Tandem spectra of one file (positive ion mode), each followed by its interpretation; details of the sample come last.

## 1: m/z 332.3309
    58.0658 | 33 <C3H8N+>
    74.0970 | 4 <C4H12N+>
    91.0547 | 81 <C7H7+>
    119.0855 | 2
    217.9589 | 12
    240.2684 | 33
    303.3312 | 3
    332.3311 | 100 <C23H42N+ precursor>
-> [M]+ of C23H42N: Benzyl-dimethyl-tetradecylammonium, CCCCCCCCCCCCCC[N+](C)(C)Cc1ccccc1, or an isomer much like it. Class: Benzene and substituted derivatives. (p = 0.95). Elutes at 11.8 min.
Chance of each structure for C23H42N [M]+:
  Benzyl-dimethyl-tetradecylammonium, CCCCCCCCCCCCCC[N+](C)(C)Cc1ccccc1 (95%)
  something else (5%)

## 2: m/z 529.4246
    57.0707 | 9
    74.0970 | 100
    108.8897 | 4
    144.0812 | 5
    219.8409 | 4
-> No confident match or formula. Elutes at 11.9 min.

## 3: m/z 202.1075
    73.0290 | 100 <C3H5O2+>
    130.0864 | 51 <C6H12NO2+>
    202.1074 | 49 <C9H16NO4+ precursor>
-> The ion is C9H16NO4+. Class: Carboxylic acids and derivatives. (p = 0.99). Elutes at 12.0 min.

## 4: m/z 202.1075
    73.0290 | 100 <C3H5O2+>
    130.0864 | 50 <C6H12NO2+>
    202.1073 | 47 <C9H16NO4+ precursor>
-> The ion is C9H16NO4+. (p = 0.99). Elutes at 12.1 min.

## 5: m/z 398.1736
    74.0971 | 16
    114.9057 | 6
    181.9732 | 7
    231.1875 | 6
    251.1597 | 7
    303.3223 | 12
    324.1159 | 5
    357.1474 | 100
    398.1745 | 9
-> No annotation. Elutes at 12.2 min.

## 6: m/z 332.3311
    58.0658 | 39 <C3H8N+>
    91.0547 | 92 <C7H7+>
    110.9180 | 3
    174.1874 | 4
    240.2688 | 43 <C16H34N+>
    296.2402 | 3
    303.3386 | 5
    332.3311 | 100 <C23H42N+ precursor>
-> [M]+ of C23H42N: Benzyl-dimethyl-tetradecylammonium, CCCCCCCCCCCCCC[N+](C)(C)Cc1ccccc1, or an isomer much like it. Class: Benzene and substituted derivatives. (p = 0.96). Elutes at 11.9 min.
Chance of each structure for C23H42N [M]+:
  Benzyl-dimethyl-tetradecylammonium, CCCCCCCCCCCCCC[N+](C)(C)Cc1ccccc1 (96%)
  something else (4%)

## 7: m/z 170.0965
    62.9820 | 1
    82.0334 | 1
    92.0500 | 14 <C6H6N+>
    93.0578 | 11 <C6H7N+•>
    114.1281 | 4
    153.0702 | 1 <C12H9+>
    170.0965 | 100 <C12H12N+ precursor>
-> The ion is C12H12N+. Class: Benzene and substituted derivatives. (p = 1.00). Elutes at 12.1 min.

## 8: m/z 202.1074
    73.0290 | 100 <C3H5O2+>
    84.0814 | 3
    130.0863 | 47 <C6H12NO2+>
    156.1019 | 3
    202.1073 | 47 <C9H16NO4+ precursor>
-> The ion is C9H16NO4+. Class: Carboxylic acids and derivatives. (p = 0.99). Elutes at 11.8 min.

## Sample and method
Source given for the study: environmental samples
Instrument: Q Exactive HF
Preparation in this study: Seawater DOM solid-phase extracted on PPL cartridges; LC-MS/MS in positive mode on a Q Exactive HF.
Method: LC-MS/MS positive mode, Q Exactive HF
Extract: PPL solid-phase extraction
Material: seawater dissolved organic matter
Setting: ocean cast 43
Data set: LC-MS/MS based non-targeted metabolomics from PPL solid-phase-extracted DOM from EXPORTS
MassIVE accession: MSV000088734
